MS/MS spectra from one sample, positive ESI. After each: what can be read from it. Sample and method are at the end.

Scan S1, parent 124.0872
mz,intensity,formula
54.0344,1,C3H4N+
56.0500,1,C3H6N+
68.0499,1,C4H6N+
81.0449,7,C4H5N2+
81.0701,1,
82.0527,7,
83.0605,15,C4H7N2+
84.0445,3,
84.9599,1,
95.0604,1,C5H7N2+
96.0682,1,
107.0605,3,C6H7N2+
124.0873,100,precursor
Interpretation: Composition C6H10N3+; not identified further. RT = 7.0 min

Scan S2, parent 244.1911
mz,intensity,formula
55.0548,11,C4H7+
57.0704,6,C4H9+
67.0546,9,C5H7+
69.0703,12,C5H9+
71.0859,5,C5H11+
81.0701,27,C6H9+
83.0857,25,C6H11+
85.0649,5,C5H9O+
93.0700,8,C7H9+
95.0856,24,C7H11+
97.0650,5,C6H9O+
97.1013,21,C7H13+
107.0857,15,C8H11+
107.9670,4,
109.1013,4,C8H13+
111.0806,8,C7H11O+
121.1014,20,C9H13+
123.1171,4,C9H15+
125.0965,5,C8H13O+
162.9071,8,
163.1483,43,C12H19+
164.1516,4,
173.1330,6,C13H17+
180.1749,31,C12H22N+
181.1589,22,C12H21O+
181.1784,4,
198.1855,9,C12H24NO+
208.1698,11,C13H22NO+
226.1803,100,C13H24NO2+
227.1836,14,
244.1904,5,precursor
Interpretation: Ion C13H26NO3+, likely [M+H]+ of C13H25NO3; structure open. Likely class: Fatty Acyls. RT = 7.1 min.
Candidates for C13H25NO3 [M+H]+, with the chance of each: 13-amino-13-oxotridecanoic acid, NC(=O)CCCCCCCCCCCC(=O)O (in silico) (0.21); not listed (0.79)

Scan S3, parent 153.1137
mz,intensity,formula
59.0608,5,C2H7N2+
67.0547,4,C5H7+
69.0450,8,C3H5N2+
70.0655,21,C4H8N+
71.0606,9,C3H7N2+
72.0810,13,C4H10N+
83.0605,9,C4H7N2+
84.0557,4,C3H6N3+
85.0761,11,C4H9N2+
88.0043,5,
89.0019,8,
95.0604,18,C5H7N2+
95.0856,5,
96.0810,6,C6H10N+
97.0097,4,
97.0761,6,C5H9N2+
109.0762,11,C6H9N2+
109.1012,7,
110.0715,35,C5H8N3+
111.0792,32,
111.0918,38,C6H11N2+
112.0871,100,C5H10N3+
112.1123,5,
113.0904,7,
114.1029,9,C5H12N3+
122.0716,4,C6H8N3+
126.1029,7,C6H12N3+
136.0874,28,C7H10N3+
153.1137,70,precursor
Interpretation: Composition C7H13N4+; not identified further. RT = 7.0 min

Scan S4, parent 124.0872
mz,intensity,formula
54.0344,1,C3H4N+
56.0500,1,C3H6N+
68.0498,1,C4H6N+
81.0449,10,C4H5N2+
82.0527,10,
83.0605,16,C4H7N2+
84.0446,2,
84.0639,1,
95.0605,1,C5H7N2+
96.0682,1,
97.0761,1,C5H9N2+
107.0606,3,C6H7N2+
124.0873,100,precursor
Interpretation: Composition C6H10N3+; not identified further. RT = 7.1 min

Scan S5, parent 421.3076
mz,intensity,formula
55.0548,2,C4H7+
57.0704,5,C4H9+
67.0546,5,C5H7+
69.0701,6,C5H9+
71.0859,6,C5H11+
81.0702,10,C6H9+
83.0857,4,C6H11+
85.1012,3,C6H13+
91.8889,2,
93.0700,4,C7H9+
95.0858,12,C7H11+
97.0650,2,C6H9O+
97.1012,3,C7H13+
98.9842,7,
107.0856,5,C8H11+
109.1014,10,C8H13+
112.9999,10,
119.0860,3,C9H11+
121.1013,6,C9H13+
123.1171,3,C9H15+
125.0599,2,C7H9O2+
135.1173,3,C10H15+
139.0755,2,C8H11O2+
145.1014,2,C11H13+
149.0231,3,
149.1323,4,C11H17+
155.0107,17,
161.1324,2,C12H17+
169.0263,16,C9H6NaO2+
173.0211,2,
175.1486,2,C13H19+
196.0745,2,
275.8886,2,
396.9421,2,
411.0236,3,
421.3072,100,precursor
Interpretation: Composition C27H42NaO2+; not identified further. This ion alone may not settle the call. RT = 7.0 min

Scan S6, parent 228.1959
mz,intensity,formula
55.0548,16,C4H7+
67.0546,28,C5H7+
69.0703,28,C5H9+
71.0495,9,C4H7O+
81.0701,47,C6H9+
83.0857,46,C6H11+
90.9768,13,
93.0700,16,C7H9+
95.0857,100,C7H11+
96.0890,10,
97.0649,11,C6H9O+
97.1014,28,C7H13+
100.1122,17,C6H14N+
107.0857,11,C8H11+
109.0650,7,C7H9O+
109.1015,65,C8H13+
111.0807,15,C7H11O+
111.1171,6,C8H15+
119.0860,19,C9H11+
119.9755,13,
121.1015,7,C9H13+
123.0809,7,C8H11O+
123.1173,8,C9H15+
133.1016,22,C10H13+
137.0966,11,
147.1170,13,C11H15+
149.1329,15,C11H17+
151.1122,7,C10H15O+
151.1484,13,C11H19+
163.9651,17,
175.1486,76,C13H19+
176.1521,10,
193.1592,31,C13H21O+
211.1700,7,C13H23O2+
212.1648,10,C12H22NO2+
228.1958,13,precursor
Interpretation: Composition C13H26NO2+; not identified further. RT = 6.8 min

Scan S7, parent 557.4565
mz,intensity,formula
55.0548,19,C4H7+
57.0704,16,C4H9+
67.0546,42,C5H7+
69.0703,47,C5H9+
71.0859,12,C5H11+
79.0545,13,C6H7+
81.0701,62,C6H9+
83.0857,23,C6H11+
91.0543,9,C7H7+
91.8884,16,
93.0700,27,C7H9+
95.0856,100,C7H11+
97.1014,23,C7H13+
105.0701,37,C8H9+
107.0859,30,C8H11+
109.1015,28,C8H13+
119.0858,43,C9H11+
121.1015,32,C9H13+
123.0808,10,C8H11O+
123.1171,20,C9H15+
131.0861,17,C10H11+
133.1017,19,C10H13+
135.1172,21,C10H15+
137.1330,13,C10H17+
145.1014,12,C11H13+
147.1172,18,C11H15+
149.1326,13,C11H17+
159.1169,14,C12H15+
161.1327,29,C12H17+
173.1329,14,C13H17+
175.1482,14,C13H19+
185.1332,11,C14H17+
187.1485,14,C14H19+
303.2314,11,
401.3430,10,C27H45O2+
557.4557,55,precursor
Interpretation: Composition C36H61O4+; not identified further. Likely class: Fatty Acyls. RT = 7.1 min

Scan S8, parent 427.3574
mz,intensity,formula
55.0548,17,C4H7+
69.0702,72,C5H9+
81.0701,51,C6H9+
83.0857,30,C6H11+
93.0700,19,C7H9+
95.0856,81,C7H11+
97.1014,18,C7H13+
105.0701,27,C8H9+
107.0858,31,C8H11+
109.1014,100,C8H13+
111.0807,45,C7H11O+
119.0859,44,C9H11+
121.1015,43,C9H13+
123.1171,37,C9H15+
125.0965,31,C8H13O+
133.1015,67,C10H13+
135.1172,31,C10H15+
137.1329,23,C10H17+
145.1015,29,C11H13+
147.1172,33,C11H15+
149.0964,34,C10H13O+
149.1327,19,C11H17+
151.1120,19,C10H15O+
159.1171,24,C12H15+
161.1326,27,C12H17+
165.0912,50,C10H13O2+
173.1328,18,C13H17+
185.1330,33,C14H17+
187.1491,17,C14H19+
287.2371,48,C20H31O+
391.3369,24,C29H43+
393.3152,22,C28H41O+
409.3469,91,C29H45O+
410.3499,25,
411.3258,33,C28H43O2+
427.3576,29,precursor
Interpretation: Composition C29H47O2+; not identified further. RT = 7.1 min

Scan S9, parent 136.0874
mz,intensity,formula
54.0344,8,C3H4N+
55.0296,6,C2H3N2+
55.0422,20,
56.0500,10,C3H6N+
59.0609,3,C2H7N2+
67.0294,4,C3H3N2+
67.0546,6,C5H7+
68.0498,21,C4H6N+
69.0450,7,C3H5N2+
70.0291,6,
79.0294,4,C4H3N2+
81.0450,4,C4H5N2+
81.0701,5,C6H9+
83.0606,4,C4H7N2+
91.0544,6,
93.0449,15,C5H5N2+
93.0700,10,
94.0483,4,
94.0526,13,C5H6N2+•
95.0605,80,C5H7N2+
95.0856,7,
96.0557,41,C4H6N3+
96.0683,33,
97.0398,4,
97.0761,6,C5H9N2+
107.0857,25,
108.0683,7,
109.0763,51,C6H9N2+
109.1016,4,
110.0715,13,C5H8N3+
111.0555,53,
114.0664,3,
119.0608,6,C7H7N2+
120.0560,7,C6H6N3+
134.0716,20,
136.0874,100,precursor
Interpretation: Composition C7H10N3+; not identified further. RT = 7.0 min

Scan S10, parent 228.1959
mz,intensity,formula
55.0548,22,C4H7+
67.0546,27,C5H7+
69.0703,21,C5H9+
71.0495,7,C4H7O+
81.0701,40,C6H9+
83.0857,45,C6H11+
85.0649,9,C5H9O+
93.0699,14,C7H9+
95.0856,100,C7H11+
96.0890,8,
97.0650,8,C6H9O+
97.1013,27,C7H13+
100.1122,5,C6H14N+
105.0699,6,C8H9+
107.0857,8,C8H11+
109.1014,62,C8H13+
110.1047,6,
111.0806,10,C7H11O+
111.1171,5,C8H15+
119.0859,18,C9H11+
119.9754,5,
121.1014,7,C9H13+
123.0807,6,C8H11O+
123.1171,7,C9H15+
133.1015,24,C10H13+
135.1170,8,C10H15+
137.0966,10,
147.1172,13,C11H15+
149.1326,8,C11H17+
151.1484,10,C11H19+
163.9652,9,
175.1485,60,C13H19+
176.1517,11,
193.1593,29,C13H21O+
211.1695,10,C13H23O2+
228.1962,14,precursor
Interpretation: Composition C13H26NO2+; not identified further. Likely class: Fatty Acyls. RT = 7.1 min

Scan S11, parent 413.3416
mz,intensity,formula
67.0547,12,C5H7+
69.0702,47,C5H9+
81.0701,37,C6H9+
83.0857,12,C6H11+
93.0700,15,C7H9+
95.0856,59,C7H11+
97.0649,23,C6H9O+
105.0700,11,C8H9+
107.0857,25,C8H11+
109.1014,75,C8H13+
111.0806,40,C7H11O+
119.0858,66,C9H11+
121.1015,26,C9H13+
123.1171,28,C9H15+
133.1015,24,C10H13+
135.1172,22,C10H15+
137.0966,28,C9H13O+
145.1016,18,C11H13+
147.1171,35,C11H15+
149.1326,13,C11H17+
151.0757,17,C9H11O2+
159.1169,12,C12H15+
161.1327,16,C12H17+
171.1171,33,C13H15+
173.1329,13,C13H17+
187.1487,10,C14H19+
199.1487,10,C15H19+
203.1799,16,C15H23+
225.1638,13,C17H21+
287.2372,14,C20H31O+
289.2529,10,C20H33O+
327.2276,10,
377.3207,33,C28H41+
395.3313,100,C28H43O+
396.3347,36,
413.3419,13,precursor
Interpretation: Ion C28H45O2+, likely [M+H]+ of C28H44O2; structure open. RT = 7.1 min

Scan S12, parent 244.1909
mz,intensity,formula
55.0547,27,C4H7+
57.0704,11,C4H9+
67.0546,21,C5H7+
69.0702,31,C5H9+
71.0858,9,C5H11+
79.0544,9,C6H7+
81.0701,74,C6H9+
83.0857,67,C6H11+
85.0650,9,C5H9O+
93.0700,17,C7H9+
95.0856,43,C7H11+
97.0649,17,C6H9O+
97.1013,65,C7H13+
107.0857,35,C8H11+
109.1014,10,C8H13+
111.0807,12,C7H11O+
111.1171,7,C8H15+
121.1015,39,C9H13+
123.1170,8,C9H15+
125.0965,9,C8H13O+
135.1174,7,C10H15+
149.1329,7,C11H17+
162.9070,13,
163.1482,99,C12H19+
164.1518,10,
173.1328,12,C13H17+
180.1749,26,C12H22N+
181.1590,70,C12H21O+
182.1624,11,
198.1858,12,C12H24NO+
208.1703,8,C13H22NO+
209.1542,11,C13H21O2+
226.1803,100,C13H24NO2+
227.1646,11,C13H23O3+
227.1836,16,
244.1908,12,precursor
Interpretation: Composition C13H26NO3+; not identified further. Likely class: Fatty Acyls. RT = 6.9 min

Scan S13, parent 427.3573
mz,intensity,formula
55.0548,5,C4H7+
57.0704,7,C4H9+
69.0702,18,C5H9+
71.0858,5,C5H11+
74.0603,6,
81.0701,9,C6H9+
83.0857,15,C6H11+
95.0856,12,C7H11+
97.1014,8,C7H13+
107.0857,4,C8H11+
109.1014,10,C8H13+
111.1171,4,C8H15+
121.1015,4,C9H13+
123.1170,4,C9H15+
149.0964,9,C10H13O+
151.0757,15,C9H11O2+
163.1116,4,C11H15O+
165.0913,100,C10H13O2+
166.0947,12,
177.0915,5,C11H13O2+
191.1072,14,C12H15O2+
203.1074,6,C13H15O2+
205.1229,9,C13H17O2+
409.3464,5,C29H45O+
427.3576,8,precursor
Interpretation: Composition C29H47O2+; not identified further. Likely class: Prenol lipids. RT = 6.9 min

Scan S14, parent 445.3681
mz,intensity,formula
55.0548,4,C4H7+
57.0704,9,C4H9+
69.0702,15,C5H9+
71.0859,6,C5H11+
81.0700,7,C6H9+
83.0856,17,C6H11+
95.0856,11,C7H11+
97.1013,9,C7H13+
107.0859,5,C8H11+
109.1013,6,C8H13+
111.1171,6,C8H15+
139.0759,4,C8H11O2+
149.0964,12,C10H13O+
163.1118,6,C11H15O+
165.0912,100,C10H13O2+
166.0946,16,
167.0706,7,C9H11O3+
175.1123,4,C12H15O+
177.0914,7,C11H13O2+
191.1072,10,C12H15O2+
205.1226,11,C13H17O2+
219.1384,4,C14H19O2+
231.1382,7,C15H19O2+
427.3583,7,C29H47O2+
Interpretation: Composition C29H49O3+; not identified further. Likely class: Prenol lipids. RT = 7.0 min

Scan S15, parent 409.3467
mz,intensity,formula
81.0188,48,
81.0701,48,C6H9+
89.0598,15,
93.0700,17,C7H9+
94.0265,15,
95.0856,100,C7H11+
97.1014,21,C7H13+
107.0858,43,C8H11+
109.1014,85,C8H13+
119.0860,36,C9H11+
121.1014,44,C9H13+
123.1172,48,C9H15+
133.1015,28,C10H13+
135.1173,37,C10H15+
145.1015,17,C11H13+
147.1174,29,C11H15+
149.0966,21,C10H13O+
149.1329,35,C11H17+
151.0756,70,
159.1170,21,C12H15+
161.1328,28,C12H17+
163.1482,41,C12H19+
173.1328,15,C13H17+
175.1481,30,C13H19+
177.1642,42,C13H21+
187.1487,17,C14H19+
189.1644,23,C14H21+
191.1073,25,
191.1799,17,C14H23+
201.1643,24,C15H21+
203.1798,31,C15H23+
219.1746,37,C15H23O+
245.1902,19,C17H25O+
250.1777,25,
251.1815,16,
409.3475,40,precursor
Interpretation: Composition C29H45O+; not identified further. RT = 6.9 min.
Candidates, with the chance of each: 24-Norursa-3,12-dien-11-one, CC1=CCCC2(C)C1CCC1(C)C2C(=O)C=C2C3C(C)C(C)CCC3(C)CCC21C as [M+H]+ (0.18); CC1CCC2(C)C(=O)C=C3C(CCC4C3(C)CCC3C(C)(C)C(O)CCC43C)C2C1C as [M+H-H2O]+ (0.04); CC1(C)CCC2(O)CCC3(C)C(=CCC4C5(C)CCC(=O)C(C)(C)C5CCC43C)C2C1 as [M+H-H2O]+ (0.03); not listed (0.75)

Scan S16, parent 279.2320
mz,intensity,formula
67.0546,63,C5H7+
69.0702,10,C5H9+
79.0545,7,C6H7+
81.0701,100,C6H9+
82.0735,5,
83.0857,9,C6H11+
93.0700,8,C7H9+
95.0856,92,C7H11+
96.0890,6,
97.0649,4,C6H9O+
97.1014,6,C7H13+
107.0856,8,C8H11+
109.1014,31,C8H13+
119.0859,5,C9H11+
121.1015,12,C9H13+
123.1171,23,C9H15+
131.0858,7,C10H11+
135.1171,10,C10H15+
137.1329,17,C10H17+
145.1015,5,C11H13+
147.1172,6,C11H15+
149.0234,6,
149.0963,5,C10H13O+
149.1329,7,C11H17+
151.1483,4,C11H19+
159.1170,5,
161.1326,4,C12H17+
173.1329,10,
177.1277,4,C12H17O+
187.1484,5,
209.1541,4,C13H21O2+
225.1027,4,
239.1180,4,
279.2321,24,precursor
Interpretation: Composition C18H31O2+; not identified further. RT = 7.1 min

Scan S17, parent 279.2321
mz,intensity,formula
55.0548,5,C4H7+
57.0704,4,C4H9+
67.0546,67,C5H7+
69.0702,10,C5H9+
79.0544,6,C6H7+
81.0701,98,C6H9+
82.0736,5,
83.0857,8,C6H11+
93.0701,8,C7H9+
95.0856,100,C7H11+
96.0890,5,
97.0650,4,C6H9O+
97.1014,6,C7H13+
107.0858,8,C8H11+
109.1014,39,C8H13+
119.0858,5,C9H11+
121.1013,9,C9H13+
123.0808,5,C8H11O+
123.1170,21,C9H15+
131.0860,6,C10H11+
133.1017,5,C10H13+
135.1173,10,C10H15+
137.1329,18,C10H17+
145.1017,4,C11H13+
147.1175,5,C11H15+
149.0237,8,
149.1328,7,C11H17+
151.1485,8,C11H19+
159.1169,4,
173.1328,11,
177.1279,5,C12H17O+
187.1487,5,
219.0571,5,
225.1025,5,
261.2217,4,C18H29O+
279.2321,27,precursor
Interpretation: Composition C18H31O2+; not identified further. Likely class: Fatty Acyls. RT = 6.9 min

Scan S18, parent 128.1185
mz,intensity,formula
59.0608,14,C2H7N2+
60.0448,5,
70.0655,50,C4H8N+
83.0606,4,C4H7N2+
85.0762,36,C4H9N2+
111.0919,100,C6H11N2+
112.0952,7,
128.1185,14,precursor
Interpretation: Composition C6H14N3+; not identified further. RT = 7.0 min.
Candidates for C6H13N3 [M+H]+, with the chance of each: 2-(2-methyl-4,5-dihydroimidazol-1-yl)ethanamine, CC1=NCCN1CCN (0.10); not listed (0.90)

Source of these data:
Organism or sample type: Homo sapiens
Mass spectrometer: Q Exactive
Preparation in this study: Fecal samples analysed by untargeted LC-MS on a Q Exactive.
Clinical group: inflammatory bowel disease
Material: feces
Data set: IBD Stool Samples Metabolomics
Keywords: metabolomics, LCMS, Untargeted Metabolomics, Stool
